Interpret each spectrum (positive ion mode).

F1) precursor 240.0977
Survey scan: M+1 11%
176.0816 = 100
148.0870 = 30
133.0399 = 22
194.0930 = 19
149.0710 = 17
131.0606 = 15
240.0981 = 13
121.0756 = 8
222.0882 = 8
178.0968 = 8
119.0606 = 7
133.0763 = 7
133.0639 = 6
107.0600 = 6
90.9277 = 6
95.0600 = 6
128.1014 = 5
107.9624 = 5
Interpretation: Likely formula C10H13N3O4 ([M+H]+, ion C10H14N3O4+). Confidence 0.98. Elutes at 11.3 min. CE 50.
Assigned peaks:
  240.0981: C10H14N3O4+ (precursor)
  194.0930: C9H12N3O2+
  178.0968: C9H12N3O+
  176.0816: C9H10N3O+
  149.0710: C8H9N2O+
  148.0870: C8H10N3+
  133.0763: C8H9N2+
  133.0639: C9H9O+
  133.0399: C7H5N2O+
  131.0606: C8H7N2+
  121.0756: C7H9N2+
  119.0606: C7H7N2+
  107.0600: C6H7N2+
  95.0600: C5H7N2+

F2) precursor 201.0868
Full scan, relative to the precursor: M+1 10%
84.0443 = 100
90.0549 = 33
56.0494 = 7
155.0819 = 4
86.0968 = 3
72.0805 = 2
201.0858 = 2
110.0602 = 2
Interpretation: Ion formula C8H13N2O4+; adduct and structure open. Confidence 1.00. Elutes at 11.3 min. CE 50.
Assigned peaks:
  201.0858: C8H13N2O4+ (precursor)
  90.0549: C3H8NO2+
  84.0443: C4H6NO+
  56.0494: C3H6N+
Ranked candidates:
  2-[[(2S)-5-oxopyrrolidine-2-carbonyl]amino]propanoic acid, CC(NC(=O)C1CCC(=O)N1)C(=O)O as [M+H]+, p=0.39
  r-glutamyl alanine, CC(NC(=O)C(N)CCC(=O)O)C(=O)O as [M+H-H2O]+, p=0.10
  other, p=0.51

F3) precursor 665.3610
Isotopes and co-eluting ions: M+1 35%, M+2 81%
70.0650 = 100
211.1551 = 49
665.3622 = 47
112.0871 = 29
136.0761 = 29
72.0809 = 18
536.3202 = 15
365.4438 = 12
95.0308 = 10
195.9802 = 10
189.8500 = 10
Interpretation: Likely formula C30H48N8O9 ([M+H]+, ion C30H49N8O9+). Confidence 0.96. Elutes at 11.3 min. CE 50.
Assigned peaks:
  665.3622: C30H49N8O9+ (precursor)
  211.1551: C10H19N4O+
  136.0761: C8H10NO+
  112.0871: C5H10N3+
  72.0809: C4H10N+
  70.0650: C4H8N+
Ranked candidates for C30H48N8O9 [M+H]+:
  CC(C)C(NC(=O)C(N)CCCNC(=N)N)C(=O)NC(Cc1ccc(O)cc1)C(=O)NC(C(=O)NC(CCC(=O)O)C(=O)O)C(C)C (in silico), p=0.19
  other, p=0.81

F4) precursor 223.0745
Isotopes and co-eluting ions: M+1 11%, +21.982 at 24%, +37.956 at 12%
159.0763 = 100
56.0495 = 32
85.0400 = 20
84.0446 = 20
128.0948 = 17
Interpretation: Likely formula C7H14N2O4S ([M+H]+, ion C7H15N2O4S+). Confidence 0.98. Elutes at 11.3 min. CE 50.
Assigned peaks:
  159.0763: C6H11N2O3+
  85.0400: C3H5N2O+
  84.0446: C4H6NO+
  56.0495: C3H6N+
Ranked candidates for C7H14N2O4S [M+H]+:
  2-[[(2S)-2-amino-4-methylsulfinylbutanoyl]amino]acetic acid, CS(=O)CCC(N)C(=O)NCC(=O)O (in silico), p=0.11
  other, p=0.89

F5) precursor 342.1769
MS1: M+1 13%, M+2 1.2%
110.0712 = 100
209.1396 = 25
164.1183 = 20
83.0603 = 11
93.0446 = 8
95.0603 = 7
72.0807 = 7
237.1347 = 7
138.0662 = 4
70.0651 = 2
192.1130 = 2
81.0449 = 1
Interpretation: Likely formula C14H23N5O5 ([M+H]+, ion C14H24N5O5+). Confidence 1.00. Elutes at 11.3 min. CE 50.
Assigned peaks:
  237.1347: C11H17N4O2+
  209.1396: C10H17N4O+
  164.1183: C9H14N3+
  110.0712: C5H8N3+
  95.0603: C5H7N2+
  93.0446: C5H5N2+
  83.0603: C4H7N2+
  72.0807: C4H10N+
Ranked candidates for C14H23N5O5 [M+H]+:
  CC(C)C(NC(=O)C(N)Cc1cnc[nH]1)C(=O)NC(CO)C(=O)O, p=0.48
  other, p=0.52

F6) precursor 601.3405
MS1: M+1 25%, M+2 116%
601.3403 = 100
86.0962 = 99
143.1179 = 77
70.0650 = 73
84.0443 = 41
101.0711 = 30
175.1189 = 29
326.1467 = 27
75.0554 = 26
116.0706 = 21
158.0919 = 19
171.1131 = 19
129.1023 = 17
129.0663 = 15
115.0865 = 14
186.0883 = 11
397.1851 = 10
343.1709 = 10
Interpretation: Likely formula C24H44N10O8 ([M+H]+, ion C24H45N10O8+). Confidence 0.97. Elutes at 11.3 min. CE 50.
Assigned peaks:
  601.3403: C24H45N10O8+ (precursor)
  343.1709: C11H21N9O4+•
  326.1467: C14H16N9O+
  175.1189: C6H15N4O2+
  171.1131: C8H15N2O2+
  158.0919: C6H12N3O2+
  143.1179: C7H15N2O+
  129.1023: C6H13N2O+
  129.0663: C5H9N2O2+
  116.0706: C5H10NO2+
  115.0865: C5H11N2O+
  101.0711: C4H9N2O+
  86.0962: C5H12N+
  84.0443: C4H6NO+
  75.0554: C2H7N2O+
  70.0650: C4H8N+

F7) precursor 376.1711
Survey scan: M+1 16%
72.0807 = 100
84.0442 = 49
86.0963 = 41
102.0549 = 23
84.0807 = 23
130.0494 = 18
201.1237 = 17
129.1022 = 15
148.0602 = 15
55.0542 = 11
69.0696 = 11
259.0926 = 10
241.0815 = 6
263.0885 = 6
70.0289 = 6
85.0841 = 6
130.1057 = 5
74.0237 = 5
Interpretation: Likely formula C15H25N3O8 ([M+H]+, ion C15H26N3O8+). Confidence 1.00. Elutes at 11.3 min. CE 50.
Assigned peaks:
  259.0926: C10H15N2O6+
  241.0815: C10H13N2O5+
  201.1237: C9H17N2O3+
  148.0602: C5H10NO4+
  130.0494: C5H8NO3+
  129.1022: C6H13N2O+
  102.0549: C4H8NO2+
  86.0963: C5H12N+
  84.0807: C5H10N+
  84.0442: C4H6NO+
  74.0237: C2H4NO2+
  72.0807: C4H10N+
  70.0289: C3H4NO+
  69.0696: C5H9+
  55.0542: C4H7+

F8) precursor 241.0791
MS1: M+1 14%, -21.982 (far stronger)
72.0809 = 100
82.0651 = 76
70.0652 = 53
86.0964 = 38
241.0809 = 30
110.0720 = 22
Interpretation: Ion formula C8H14N2NaO5+; adduct and structure open. Confidence 0.91. Elutes at 11.4 min. CE 50.
Assigned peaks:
  241.0809: C8H14N2NaO5+ (precursor)
  86.0964: C5H12N+
  82.0651: C5H8N+
  72.0809: C4H10N+
  70.0652: C4H8N+
Ranked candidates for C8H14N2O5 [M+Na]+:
  Alanine glutamate, CC(N)C(=O)NC(CCC(=O)O)C(=O)O, p=0.24
  other, p=0.76

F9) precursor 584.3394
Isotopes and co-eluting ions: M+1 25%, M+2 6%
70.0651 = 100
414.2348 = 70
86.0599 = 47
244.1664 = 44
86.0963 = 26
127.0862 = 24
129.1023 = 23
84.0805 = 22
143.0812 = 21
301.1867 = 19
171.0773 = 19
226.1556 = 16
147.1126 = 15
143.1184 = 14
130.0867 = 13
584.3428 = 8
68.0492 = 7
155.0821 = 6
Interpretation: Likely formula C26H45N7O8 ([M+H]+, ion C26H46N7O8+). Confidence 0.99. Elutes at 11.4 min. CE 50.
Assigned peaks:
  584.3428: C26H46N7O8+ (precursor)
  414.2348: C18H32N5O6+
  301.1867: C13H25N4O4+
  226.1556: C11H20N3O2+
  155.0821: C7H11N2O2+
  147.1126: C6H15N2O2+
  143.1184: C7H15N2O+
  143.0812: C6H11N2O2+
  130.0867: C6H12NO2+
  129.1023: C6H13N2O+
  127.0862: C6H11N2O+
  86.0963: C5H12N+
  86.0599: C4H8NO+
  84.0805: C5H10N+
  70.0651: C4H8N+
  68.0492: C4H6N+

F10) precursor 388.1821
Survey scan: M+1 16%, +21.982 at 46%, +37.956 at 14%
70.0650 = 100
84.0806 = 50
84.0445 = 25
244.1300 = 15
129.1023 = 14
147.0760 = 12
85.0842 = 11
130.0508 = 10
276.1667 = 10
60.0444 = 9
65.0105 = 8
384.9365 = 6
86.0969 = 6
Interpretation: Likely formula C15H25N5O7 ([M+H]+, ion C15H26N5O7+). Class: Polypeptides. Confidence 0.96. Elutes at 11.3 min. CE 50.
Assigned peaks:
  276.1667: C10H22N5O4+
  147.0760: C5H11N2O3+
  129.1023: C6H13N2O+
  86.0969: C5H12N+
  84.0806: C5H10N+
  84.0445: C4H6NO+
  70.0650: C4H8N+
  60.0444: C2H6NO+
Ranked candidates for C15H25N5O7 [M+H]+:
  NC(=O)CCC(NC(=O)C1CCCN1C(=O)CNC(=O)C(N)CO)C(=O)O (in silico), p=0.09
  NCC(=O)NC(CO)C(=O)N1CCCC1C(=O)NC(CCC(N)=O)C(=O)O (in silico), p=0.03
  other, p=0.88

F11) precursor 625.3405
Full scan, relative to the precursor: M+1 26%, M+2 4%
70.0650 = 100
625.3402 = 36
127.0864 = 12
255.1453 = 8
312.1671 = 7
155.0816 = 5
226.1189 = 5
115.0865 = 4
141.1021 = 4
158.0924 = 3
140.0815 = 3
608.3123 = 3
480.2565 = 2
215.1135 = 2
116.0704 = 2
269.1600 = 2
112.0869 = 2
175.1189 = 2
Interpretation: Ion formula C26H45N10O8+; adduct and structure open. Confidence 0.98. Elutes at 11.3 min. CE 50.
Assigned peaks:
  625.3402: C26H45N10O8+ (precursor)
  255.1453: C11H19N4O3+
  226.1189: C10H16N3O3+
  155.0816: C7H11N2O2+
  127.0864: C6H11N2O+
  70.0650: C4H8N+

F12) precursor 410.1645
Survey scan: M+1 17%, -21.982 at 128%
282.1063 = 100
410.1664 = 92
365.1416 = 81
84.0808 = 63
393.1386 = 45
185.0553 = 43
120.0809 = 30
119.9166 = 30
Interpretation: Likely formula C15H25N5O7 ([M+Na]+, ion C15H25N5NaO7+). Confidence 0.92. Elutes at 11.4 min. CE 50.
Assigned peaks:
  410.1664: C15H25N5NaO7+ (precursor)
  393.1386: C15H22N4NaO7+
  282.1063: C10H17N3NaO5+
  185.0553: C7H9N2O4+
  120.0809: C8H10N+
  84.0808: C5H10N+

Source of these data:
Sample origin: Escherichia coli
MS platform: Thermo Orbitrap Exploris 240
Sample metadata: time: 0 h; material: culture supernatant; dose: 4x MIC; strain: clinical isolate
Title: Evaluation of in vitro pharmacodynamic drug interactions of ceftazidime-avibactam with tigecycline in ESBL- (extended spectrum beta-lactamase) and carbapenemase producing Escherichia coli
